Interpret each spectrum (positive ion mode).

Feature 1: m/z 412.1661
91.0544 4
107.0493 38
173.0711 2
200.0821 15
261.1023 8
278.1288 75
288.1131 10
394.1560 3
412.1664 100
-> Coelenteramide, C25H21N3O3, [M+H]+, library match (level 2). SMILES O=C(Cc1ccc(O)cc1)Nc1ncc(-c2ccc(O)cc2)nc1Cc1ccccc1. Belongs to Benzene and substituted derivatives. Retention 476 s.
Annotated peaks: m/z 412.1664 C25H22N3O3+ precursor; m/z 394.1560 C25H20N3O2+ loss of H2O; m/z 288.1131 C18H14N3O+ loss of C7H8O2; m/z 278.1288 C17H16N3O+ loss of C8H6O2; m/z 261.1023 C17H13N2O+ loss of C8H9NO2; m/z 200.0821 C11H10N3O+; m/z 107.0493 C7H7O+ hydroxybenzyl; m/z 91.0544 C7H7+ benzyl/tropylium

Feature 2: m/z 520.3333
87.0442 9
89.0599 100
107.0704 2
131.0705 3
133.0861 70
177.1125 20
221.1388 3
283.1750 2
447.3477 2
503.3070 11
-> Level 2: undecaethylene glycol | C22H46O12 | [M+NH4]+ | OCCOCCOCCOCCOCCOCCOCCOCCOCCOCCOCCO. Compound class: Organooxygen compounds. Retention 255 s.
Annotated peaks: m/z 503.3070 C22H47O12+ loss of NH3; m/z 221.1388 C10H21O5+; m/z 177.1125 C8H17O4+; m/z 133.0861 C6H13O3+; m/z 131.0705 C6H11O3+; m/z 89.0599 C4H9O2+; m/z 87.0442 C4H7O2+

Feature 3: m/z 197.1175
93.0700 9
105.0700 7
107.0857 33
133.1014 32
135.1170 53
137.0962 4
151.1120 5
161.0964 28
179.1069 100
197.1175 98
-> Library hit: Loliolide; C11H16O3; [M+H]+; CC1(C)CC(O)CC2(C)OC(=O)C=C12. Class: Benzofurans. Retention 297 s.
Annotated peaks: m/z 197.1175 C11H17O3+ precursor; m/z 179.1069 C11H15O2+ loss of H2O; m/z 161.0964 C11H13O+ loss of 2 H2O; m/z 151.1120 C10H15O+ loss of CH2O2; m/z 137.0962 C9H13O+ loss of C2H4O2; m/z 135.1170 C10H15+ loss of CH2O3; m/z 133.1014 C10H13+ loss of CH2O2 + H2O; m/z 107.0857 C8H11+ loss of C3H6O3; m/z 105.0700 C8H9+ loss of C3H8O3; m/z 93.0700 C7H9+ loss of C4H8O3

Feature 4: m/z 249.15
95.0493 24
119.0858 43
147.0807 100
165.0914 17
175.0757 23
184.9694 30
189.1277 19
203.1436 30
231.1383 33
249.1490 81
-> C15H20O3, [M+H]+: parthenolide or an isomer (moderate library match). C=C1C(=O)OC2C1CCC(C)=CCCC1(C)OC21 The spectrum does not separate it from Terrecyclic Acid (C=C1C(=O)CC2C3CCC(C(=O)O)C12CC3(C)C). (Lipids and lipid-like molecules > Prenol lipids). Retention 454 s.
Annotated peaks: m/z 249.1490 C15H21O3+ precursor; m/z 231.1383 C15H19O2+ loss of H2O; m/z 203.1436 C14H19O+ loss of CH2O2; m/z 189.1277 C13H17O+ loss of C2H4O2; m/z 175.0757 C11H11O2+ loss of C4H10O; m/z 147.0807 C10H11O+ loss of C5H10O2; m/z 119.0858 C9H11+ loss of C6H10O3

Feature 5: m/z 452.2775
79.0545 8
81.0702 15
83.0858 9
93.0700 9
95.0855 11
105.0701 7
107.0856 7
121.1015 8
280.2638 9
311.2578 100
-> Fragments are those of a lysophosphatidylethanolamine. Mass fits LPE 16:1, C21H42NO7P, as [M+H]+. Double-bond position and branching are not determined. Retention 590 s.
Annotated peaks: m/z 311.2578 C19H35O3+ loss of C2H8NO4P; m/z 280.2638 C18H34NO+ loss of C3H9O6P; m/z 121.1015 C9H13+; m/z 107.0856 C8H11+; m/z 105.0701 C8H9+; m/z 95.0855 C7H11+; m/z 93.0700 C7H9+; m/z 83.0858 C6H11+; m/z 81.0702 C6H9+; m/z 79.0545 C6H7+

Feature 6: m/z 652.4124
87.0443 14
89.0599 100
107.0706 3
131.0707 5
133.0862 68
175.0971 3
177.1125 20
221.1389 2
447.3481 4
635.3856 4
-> Formula C28H58O15, ion [M+NH4]+. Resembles HO-PEG14-OH (C(COCCOCCOCCOCCOCCOCCOCCOCCOCCOCCO)OCCOCCOCCO) but not peak for peak; possibly an isomer. Retention 284 s.
Annotated peaks: m/z 635.3856 C28H59O15+ loss of NH3; m/z 221.1389 C10H21O5+; m/z 177.1125 C8H17O4+; m/z 175.0971 C8H15O4+; m/z 133.0862 C6H13O3+; m/z 131.0707 C6H11O3+; m/z 89.0599 C4H9O2+; m/z 87.0443 C4H7O2+

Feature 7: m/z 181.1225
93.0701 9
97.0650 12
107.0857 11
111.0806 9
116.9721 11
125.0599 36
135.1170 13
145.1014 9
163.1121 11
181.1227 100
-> Level 3: C11H16O2 | [M+H]+ | Dihydroactinidiolide or isomer | CC1(C)CCCC2(C)OC(=O)C=C12. Compound class: Organoheterocyclic compounds > Benzofurans. Retention 599 s.
Annotated peaks: m/z 181.1227 C11H17O2+ precursor; m/z 163.1121 C11H15O+ loss of H2O; m/z 145.1014 C11H13+ loss of 2 H2O; m/z 135.1170 C10H15+ loss of CH2O2; m/z 125.0599 C7H9O2+ loss of C4H8; m/z 107.0857 C8H11+ loss of C3H6O2; m/z 97.0650 C6H9O+ loss of C5H8O; m/z 93.0701 C7H9+ loss of C4H8O2

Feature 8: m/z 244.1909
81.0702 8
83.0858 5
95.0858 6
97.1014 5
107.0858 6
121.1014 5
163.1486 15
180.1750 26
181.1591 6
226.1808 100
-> [M+H]+ of N-Undecanoylglycine (C13H25NO3); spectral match. C(CCCCCC)CCCC(=O)NCC(=O)O Chain isomers are possible. Compound class: Organic acids and derivatives > Carboxylic acids and derivatives. Retention 442 s.
Annotated peaks: m/z 226.1808 C13H24NO2+ loss of H2O; m/z 181.1591 C12H21O+ loss of CH5NO2; m/z 180.1750 C12H22N+ loss of CH2O2 + H2O; m/z 163.1486 C12H19+ loss of CH7NO3; m/z 121.1014 C9H13+ loss of C4H13NO3; m/z 107.0858 C8H11+ loss of C5H15NO3; m/z 97.1014 C7H13+ loss of C6H13NO3; m/z 95.0858 C7H11+ loss of C6H15NO3; m/z 83.0858 C6H11+ loss of C7H15NO3; m/z 81.0702 C6H9+ loss of C7H17NO3

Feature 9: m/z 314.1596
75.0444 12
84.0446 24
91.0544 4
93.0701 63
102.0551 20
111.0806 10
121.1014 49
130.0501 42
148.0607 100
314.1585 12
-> [M+H]+ of C15H23NO6; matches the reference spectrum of CC(=CCNC(CCC(=O)O)C(=O)O)CCC=C(C)C(=O)O. Retention 221 s.
Annotated peaks: m/z 314.1585 C15H24NO6+ precursor; m/z 148.0607 C5H10NO4+ loss of C10H14O2; m/z 130.0501 C5H8NO3+ loss of C10H16O3; m/z 121.1014 C9H13+ loss of C6H11NO6; m/z 111.0806 C7H11O+; m/z 102.0551 C4H8NO2+; m/z 93.0701 C7H9+; m/z 91.0544 C7H7+; m/z 84.0446 C4H6NO+; m/z 75.0444 C3H7O2+

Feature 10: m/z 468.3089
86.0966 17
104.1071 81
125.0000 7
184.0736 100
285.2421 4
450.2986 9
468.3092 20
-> [M+H]+ of LPC 14:0, C22H46NO7P (rule-based lipid annotation). Retention 583 s.
Annotated peaks: m/z 468.3092 C22H47NO7P+ precursor; m/z 450.2986 C22H45NO6P+ loss of H2O; m/z 184.0736 C5H15NO4P+; m/z 125.0000 C2H6O4P+; m/z 104.1071 C5H14NO+; m/z 86.0966 C5H12N+

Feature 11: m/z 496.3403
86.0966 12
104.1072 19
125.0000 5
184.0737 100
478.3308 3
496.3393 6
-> lysophosphatidylcholine; LPC 16:0; C24H50NO7P; [M+H]+. Retention 610 s.
Annotated peaks: m/z 496.3393 C24H51NO7P+ precursor; m/z 184.0737 C5H15NO4P+; m/z 125.0000 C2H6O4P+; m/z 104.1072 C5H14NO+; m/z 86.0966 C5H12N+

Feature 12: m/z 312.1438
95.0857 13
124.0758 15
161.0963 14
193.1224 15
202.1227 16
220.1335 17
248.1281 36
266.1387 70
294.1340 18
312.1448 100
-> [M+H]+ of C15H21NO6. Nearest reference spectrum 3-Pyrrolidineacetic acid, 2-carboxy-4-[(1Z,3E,5R)-5-carboxy-1-methyl-1,3-hexadien-1-yl]-, (2S,3S,4S)-, C1(C(=O)O)NCC(C(C)=CC=CC(C)C(=O)O)C1CC(=O)O; the fit is partial, so an isomer is as likely. Belongs to Carboxylic acids and derivatives. Retention 145 s.
Annotated peaks: m/z 312.1448 C15H22NO6+ precursor; m/z 294.1340 C15H20NO5+ loss of H2O; m/z 266.1387 C14H20NO4+ loss of CH2O2; m/z 248.1281 C14H18NO3+ loss of CH2O2 + H2O; m/z 220.1335 C13H18NO2+ loss of C2H4O4; m/z 202.1227 C13H16NO+ loss of C2H6O5; m/z 193.1224 C12H17O2+ loss of C3H5NO4; m/z 161.0963 C11H13O+ loss of C4H9NO5; m/z 95.0857 C7H11+

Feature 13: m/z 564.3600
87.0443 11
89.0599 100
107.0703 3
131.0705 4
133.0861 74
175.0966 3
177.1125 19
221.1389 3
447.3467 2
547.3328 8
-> C24H50O13, seen as [M+NH4]+. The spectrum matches dodecaethylene glycol, OCCOCCOCCOCCOCCOCCOCCOCCOCCOCCOCCOCCO (MSI level 2). (Organic oxygen compounds / Organooxygen compounds). Retention 266 s.
Annotated peaks: m/z 547.3328 C24H51O13+ loss of NH3; m/z 221.1389 C10H21O5+; m/z 177.1125 C8H17O4+; m/z 175.0966 C8H15O4+; m/z 133.0861 C6H13O3+; m/z 131.0705 C6H11O3+; m/z 89.0599 C4H9O2+; m/z 87.0443 C4H7O2+

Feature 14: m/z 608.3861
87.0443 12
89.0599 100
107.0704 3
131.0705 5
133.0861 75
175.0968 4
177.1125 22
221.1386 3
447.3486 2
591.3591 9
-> [M+NH4]+ of C26H54O14. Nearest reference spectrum HO-PEG13-OH, OCCOCCOCCOCCOCCOCCOCCOCCOCCOCCOCCOCCOCCO; the fit is partial, so an isomer is as likely. Retention 276 s.
Annotated peaks: m/z 221.1386 C10H21O5+; m/z 177.1125 C8H17O4+; m/z 133.0861 C6H13O3+; m/z 89.0599 C4H9O2+; m/z 87.0443 C4H7O2+

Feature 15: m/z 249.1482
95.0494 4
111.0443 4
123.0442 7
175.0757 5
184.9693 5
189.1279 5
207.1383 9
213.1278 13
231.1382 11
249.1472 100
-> [M+H]+ of C15H20O3. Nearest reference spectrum parthenolide, C=C1C(=O)OC2C1CCC(C)=CCCC1(C)OC21; the fit is partial, so an isomer is as likely. Alternative with the same formula: Damsin (C=C1C(=O)OC2C1CCC(C)C1CCC(=O)C12C). Compound class: Lipids and lipid-like molecules > Prenol lipids. Retention 402 s.
Annotated peaks: m/z 249.1472 C15H21O3+ precursor; m/z 231.1382 C15H19O2+ loss of H2O; m/z 213.1278 C15H17O+ loss of 2 H2O; m/z 189.1279 C13H17O+ loss of C2H4O2; m/z 175.0757 C11H11O2+ loss of C4H10O

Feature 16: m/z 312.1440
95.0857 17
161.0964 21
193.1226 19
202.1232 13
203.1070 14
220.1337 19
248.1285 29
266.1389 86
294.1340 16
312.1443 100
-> [M+H]+ of 3-Pyrrolidineacetic acid, 2-carboxy-4-[(1Z,3E,5R)-5-carboxy-1-methyl-1,3-hexadien-1-yl]-, (2S,3S,4S)- (C15H21NO6); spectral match. CC(=CC=CC(C)C(=O)O)C1CNC(C(=O)O)C1CC(=O)O. Class: Organic acids and derivatives / Carboxylic acids and derivatives. Retention 178 s.
Annotated peaks: m/z 312.1443 C15H22NO6+ precursor; m/z 294.1340 C15H20NO5+ loss of H2O; m/z 266.1389 C14H20NO4+ loss of CH2O2; m/z 248.1285 C14H18NO3+ loss of CH2O2 + H2O; m/z 220.1337 C13H18NO2+ loss of C2H4O4; m/z 203.1070 C13H15O2+ loss of C2H7NO4; m/z 202.1232 C13H16NO+ loss of C2H6O5; m/z 193.1226 C12H17O2+ loss of C3H5NO4; m/z 161.0964 C11H13O+ loss of C4H9NO5; m/z 95.0857 C7H11+

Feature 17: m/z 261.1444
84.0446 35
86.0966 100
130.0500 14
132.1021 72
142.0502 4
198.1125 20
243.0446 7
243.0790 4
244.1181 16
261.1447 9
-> Level 2: gamma-Glutamylleucine | C11H20N2O5 | [M+H]+ | O=C(O)C(N)CCC(O)=NC(CC(C)C)C(=O)O Regioisomers cannot be ruled out by MS2. (Organic acids and derivatives > Carboxylic acids and derivatives). Retention 158 s.
Annotated peaks: m/z 261.1447 C11H21N2O5+ precursor; m/z 244.1181 C11H18NO5+ loss of NH3; m/z 198.1125 C10H16NO3+ loss of CH5NO2; m/z 142.0502 C6H8NO3+ loss of C5H13NO2; m/z 132.1021 C6H14NO2+ loss of C5H7NO3; m/z 130.0500 C5H8NO3+ loss of C6H13NO2; m/z 86.0966 C5H12N+ loss of C6H9NO5; m/z 84.0446 C4H6NO+ loss of C7H15NO4

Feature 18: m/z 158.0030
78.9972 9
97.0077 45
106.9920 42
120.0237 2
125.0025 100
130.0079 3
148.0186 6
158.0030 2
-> No annotation. Retention 593 s.

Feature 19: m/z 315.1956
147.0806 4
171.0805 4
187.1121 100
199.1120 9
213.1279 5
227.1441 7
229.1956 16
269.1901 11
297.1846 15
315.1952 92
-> Formula C20H26O3, ion [M+H]+. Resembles 1,4a-dimethyl-9-oxo-7-propan-2-yl-3,4,10,10a-tetrahydro-2H-phenanthrene-1-carboxylic acid (CC(C)c1ccc2c(c1)C(=O)CC1C(C)(C(=O)O)CCCC21C) but not peak for peak; possibly an isomer. Compound class: Prenol lipids. Retention 609 s.
Annotated peaks: m/z 315.1952 C20H27O3+ precursor; m/z 269.1901 C19H25O+ loss of CH2O2; m/z 227.1441 C16H19O+ loss of C4H8O2; m/z 213.1279 C15H17O+ loss of C5H10O2; m/z 199.1120 C14H15O+ loss of C6H12O2; m/z 187.1121 C13H15O+ loss of C7H12O2; m/z 171.0805 C12H11O+ loss of C8H16O2; m/z 147.0806 C10H11O+ loss of C10H16O2

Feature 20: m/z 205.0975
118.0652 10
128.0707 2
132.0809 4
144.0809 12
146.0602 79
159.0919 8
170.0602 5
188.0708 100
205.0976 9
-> C11H12N2O2, seen as [M+H]+. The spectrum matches Tryptophan, NC(Cc1c[nH]c2ccccc12)C(=O)O (MSI level 2). The isomer O=C(O)CNCc1c[nH]c2ccccc12 fits about as well. Class: Indoles and derivatives. Retention 151 s.
Annotated peaks: m/z 205.0976 C11H13N2O2+ precursor; m/z 188.0708 C11H10NO2+ loss of NH3; m/z 170.0602 C11H8NO+ loss of H2O + NH3; m/z 159.0919 C10H11N2+ loss of CH2O2; m/z 146.0602 C9H8NO+ loss of C2H5NO; m/z 144.0809 C10H10N+ loss of CH3NO2; m/z 132.0809 C9H10N+ loss of C2H3NO2; m/z 118.0652 C8H8N+ loss of C3H5NO2

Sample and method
Species named by the depositors: Pseudonitzschia
MS platform: Q-Exactive
Study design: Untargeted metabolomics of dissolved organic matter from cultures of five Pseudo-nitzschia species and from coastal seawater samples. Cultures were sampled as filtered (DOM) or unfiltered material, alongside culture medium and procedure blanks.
This injection: material: coastal seawater dissolved organic matter; setting: coastal seawater site; extract: unfiltered
Data set: Pseudonitzschia Metabolomes
Repository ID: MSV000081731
